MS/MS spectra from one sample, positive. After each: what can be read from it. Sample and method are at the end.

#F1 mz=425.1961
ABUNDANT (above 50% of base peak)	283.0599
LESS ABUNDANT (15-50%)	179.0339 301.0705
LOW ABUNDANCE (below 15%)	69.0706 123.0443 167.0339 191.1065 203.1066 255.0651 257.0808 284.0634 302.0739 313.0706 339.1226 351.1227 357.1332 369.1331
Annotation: Composition C25H29O6+; not identified further. tR 51.8 min.
Annotated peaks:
  69.0706: C5H9+
  123.0443: C7H7O2+
  167.0339: C8H7O4+
  179.0339: C9H7O4+
  203.1066: C13H15O2+
  255.0651: C15H11O4+ (C10H18O2 lost)
  283.0599: C16H11O5+ (C9H18O lost)
  301.0705: C16H13O6+ (C9H16 lost)
  369.1331: C21H21O6+ (C4H8 lost)

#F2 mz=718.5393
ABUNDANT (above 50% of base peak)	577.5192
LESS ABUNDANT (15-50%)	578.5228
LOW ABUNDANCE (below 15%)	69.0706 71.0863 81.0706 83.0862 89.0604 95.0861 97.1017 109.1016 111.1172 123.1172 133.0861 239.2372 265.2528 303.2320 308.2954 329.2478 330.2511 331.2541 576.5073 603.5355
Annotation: Level 3: PE 34:1 | C39H76NO8P | [M+H]+. tR 52.0 min.
Annotated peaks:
  81.0706: C6H9+
  83.0862: C6H11+
  95.0861: C7H11+
  109.1016: C8H13+
  111.1172: C8H15+
  239.2372: C16H31O+
  265.2528: C18H33O+
  303.2320: C20H31O2+
  329.2478: C22H33O2+
  577.5192: C37H69O4+ (C2H8NO4P lost)

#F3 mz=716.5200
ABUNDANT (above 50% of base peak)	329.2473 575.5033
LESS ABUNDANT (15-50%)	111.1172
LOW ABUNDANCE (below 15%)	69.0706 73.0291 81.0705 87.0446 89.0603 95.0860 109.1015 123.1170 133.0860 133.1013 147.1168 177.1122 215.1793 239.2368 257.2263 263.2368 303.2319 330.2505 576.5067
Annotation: phosphatidylethanolamine; PE 34:2; C39H74NO8P; [M+H]+. tR 51.9 min.
Annotated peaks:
  81.0705: C6H9+
  95.0860: C7H11+
  111.1172: C8H15+
  133.1013: C10H13+
  147.1168: C11H15+
  215.1793: C16H23+
  257.2263: C19H29+
  303.2319: C20H31O2+
  329.2473: C22H33O2+
  575.5033: C37H67O4+ (C2H8NO4P lost)

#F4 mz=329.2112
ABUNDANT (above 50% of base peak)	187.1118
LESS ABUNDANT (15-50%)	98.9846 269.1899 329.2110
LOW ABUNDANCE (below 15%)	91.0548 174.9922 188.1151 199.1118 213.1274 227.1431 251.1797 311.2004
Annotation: Composition C21H29O3+; not identified further. tR 52.0 min.
Annotated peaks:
  187.1118: C13H15O+ (C8H14O2 lost)
  227.1431: C16H19O+ (C5H10O2 lost)
  269.1899: C19H25O+ (C2H4O2 lost)
  311.2004: C21H27O2+ (H2O lost)
  329.2110: C21H29O3+ (precursor)

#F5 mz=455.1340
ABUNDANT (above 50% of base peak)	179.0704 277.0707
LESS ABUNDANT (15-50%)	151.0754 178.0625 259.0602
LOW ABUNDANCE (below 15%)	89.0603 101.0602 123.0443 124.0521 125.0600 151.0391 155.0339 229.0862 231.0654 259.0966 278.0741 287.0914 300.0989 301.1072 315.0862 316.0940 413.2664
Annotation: Composition C24H23O9+; not identified further. tR 51.9 min.
Annotated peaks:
  89.0603: C4H9O2+
  101.0602: C5H9O2+
  123.0443: C7H7O2+
  125.0600: C7H9O2+
  151.0754: C9H11O2+
  178.0625: C10H10O3+•
  179.0704: C10H11O3+
  259.0602: C14H11O5+ (C10H12O4 lost)
  259.0966: C15H15O4+ (C9H8O5 lost)
  277.0707: C14H13O6+ (C10H10O3 lost)
  287.0914: C16H15O5+ (C8H8O4 lost)
  315.0862: C17H15O6+ (C7H8O3 lost)

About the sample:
Source: Aspergillus nidulans
MS platform: Q Exactive
Preparation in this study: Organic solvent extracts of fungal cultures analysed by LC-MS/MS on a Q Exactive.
Genotype: rpdA knockdown
Strain: FGSC A4
Extract: organic solvent extract
Project: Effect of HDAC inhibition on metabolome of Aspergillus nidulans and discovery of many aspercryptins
Tags: HDAC inhibition, natural products, Secondary Metabolites, aspercryptin, fellutamide
